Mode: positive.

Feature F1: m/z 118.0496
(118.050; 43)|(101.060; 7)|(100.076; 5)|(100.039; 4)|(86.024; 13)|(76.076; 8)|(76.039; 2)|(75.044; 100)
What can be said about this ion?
Ion C4H8NO3+, likely [M+H]+ of C4H7NO3; structure open. Elutes at 0.4 min.
Annotated peaks: 118.050 C4H8NO3+ precursor; 100.039 C4H6NO2+ loss of H2O; 86.024 C3H4NO2+ loss of CH4O; 75.044 C3H7O2+ loss of HNCO
Ranked candidates for C4H7NO3 [M+H]+: methyl 3-amino-3-oxopropanoate, COC(=O)CC(N)=O 0.09; 4-methoxy-1,3-oxazolidin-2-one, COC1COC(=O)N1 0.06; not listed 0.85

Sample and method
Source: Homo sapiens
Mass spectrometer: Q Exactive
Material: tooth powder
Extract: methanol-water (1:1)
Clinical group: no disease reported
Method: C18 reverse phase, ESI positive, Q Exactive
Data set: phase2 1000 teeth
